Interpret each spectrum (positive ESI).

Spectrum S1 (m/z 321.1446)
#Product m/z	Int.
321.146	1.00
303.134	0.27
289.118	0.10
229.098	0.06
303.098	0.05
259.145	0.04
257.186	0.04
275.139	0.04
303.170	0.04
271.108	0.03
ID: Peaks explained: 303.134 C16H19N2O4+, 289.118 C15H17N2O4+. The ion is C16H21N2O5+. Confidence 1.00. tR 167 s.

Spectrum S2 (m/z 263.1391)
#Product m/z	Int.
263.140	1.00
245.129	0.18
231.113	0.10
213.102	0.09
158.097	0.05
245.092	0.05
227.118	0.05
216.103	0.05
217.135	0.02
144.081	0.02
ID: Peaks explained: 245.129 C14H17N2O2+, 231.113 C13H15N2O2+, 227.118 C14H15N2O+, 216.103 C13H14NO2+, 213.102 C13H13N2O+, 158.097 C11H12N+. The ion is C14H19N2O3+. Confidence 1.00. tR 166 s.

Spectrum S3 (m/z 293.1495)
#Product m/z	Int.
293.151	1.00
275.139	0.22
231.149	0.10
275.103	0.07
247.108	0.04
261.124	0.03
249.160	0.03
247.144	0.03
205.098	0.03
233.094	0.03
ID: Fragment formulas: 275.139 C15H19N2O3+, 247.108 C13H15N2O3+, 231.149 C14H19N2O+. The ion is C15H21N2O4+. Confidence 1.00. tR 170 s.

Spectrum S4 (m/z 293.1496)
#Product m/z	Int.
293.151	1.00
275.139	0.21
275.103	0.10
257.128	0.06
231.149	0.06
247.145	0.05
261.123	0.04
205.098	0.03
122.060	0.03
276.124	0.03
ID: The ion is C15H21N2O4+. Confidence 1.00. tR 159 s.

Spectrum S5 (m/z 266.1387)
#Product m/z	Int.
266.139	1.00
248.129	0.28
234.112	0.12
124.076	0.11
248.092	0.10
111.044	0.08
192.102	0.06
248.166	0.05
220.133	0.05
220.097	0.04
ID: Fragments: 248.129 C14H18NO3+, 234.112 C13H16NO3+, 124.076 C7H10NO+. The ion is C14H20NO4+. Confidence 0.99. tR 164 s.

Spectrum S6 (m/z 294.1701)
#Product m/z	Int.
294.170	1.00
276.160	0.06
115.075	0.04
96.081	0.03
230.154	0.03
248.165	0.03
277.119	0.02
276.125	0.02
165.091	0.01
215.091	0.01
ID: Peaks explained: 276.160 C16H22NO3+, 230.154 C15H20NO+, 115.075 C6H11O2+, 96.081 C6H10N+. The ion is C16H24NO4+. Confidence 1.00. tR 169 s.

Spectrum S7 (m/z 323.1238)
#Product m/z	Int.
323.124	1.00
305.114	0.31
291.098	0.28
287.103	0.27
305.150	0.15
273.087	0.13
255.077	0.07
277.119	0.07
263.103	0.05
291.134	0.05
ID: Assigned ions: 305.114 C15H17N2O5+, 291.098 C14H15N2O5+, 287.103 C15H15N2O4+. The ion is C15H19N2O6+. Confidence 0.99. tR 167 s.

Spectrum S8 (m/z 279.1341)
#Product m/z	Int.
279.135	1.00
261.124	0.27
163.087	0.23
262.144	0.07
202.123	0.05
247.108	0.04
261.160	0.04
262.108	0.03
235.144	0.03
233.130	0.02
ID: Main product ions: 261.124 C14H17N2O3+, 163.087 C9H11N2O+. The ion is C14H19N2O4+. Confidence 0.95. tR 165 s.

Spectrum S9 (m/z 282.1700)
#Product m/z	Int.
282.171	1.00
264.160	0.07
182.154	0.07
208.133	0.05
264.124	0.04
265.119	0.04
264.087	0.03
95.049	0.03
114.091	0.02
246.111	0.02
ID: Fragment formulas: 264.160 C15H22NO3+, 208.133 C12H18NO2+, 182.154 C11H20NO+. The ion is C15H24NO4+. Confidence 1.00. tR 162 s.

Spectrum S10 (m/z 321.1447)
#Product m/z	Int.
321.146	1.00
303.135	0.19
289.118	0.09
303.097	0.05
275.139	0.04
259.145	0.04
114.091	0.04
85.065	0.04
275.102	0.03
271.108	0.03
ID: Fragment formulas: 303.135 C16H19N2O4+, 289.118 C15H17N2O4+, 275.139 C15H19N2O3+. The ion is C16H21N2O5+. Confidence 1.00. tR 161 s.

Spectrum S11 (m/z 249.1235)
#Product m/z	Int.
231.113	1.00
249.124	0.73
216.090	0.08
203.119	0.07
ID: Main product ions: 231.113 C13H15N2O2+, 203.119 C12H15N2O+. The ion is C13H17N2O3+. Confidence 1.00. tR 168 s.

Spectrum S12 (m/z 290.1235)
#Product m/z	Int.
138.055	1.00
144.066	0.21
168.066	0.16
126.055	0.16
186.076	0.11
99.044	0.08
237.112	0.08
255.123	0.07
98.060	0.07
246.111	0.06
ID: Main product ions: 144.066 C6H10NO3+, 138.055 C7H8NO2+. The ion is C12H20NO7+. Class: Organooxygen compounds. Confidence 1.00. tR 166 s.

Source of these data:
Instrument: Q Exactive
Study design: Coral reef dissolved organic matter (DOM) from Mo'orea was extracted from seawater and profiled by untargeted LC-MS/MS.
This injection: method: Q Exactive LC-MS/MS, PPL extract; run type: standard
Title: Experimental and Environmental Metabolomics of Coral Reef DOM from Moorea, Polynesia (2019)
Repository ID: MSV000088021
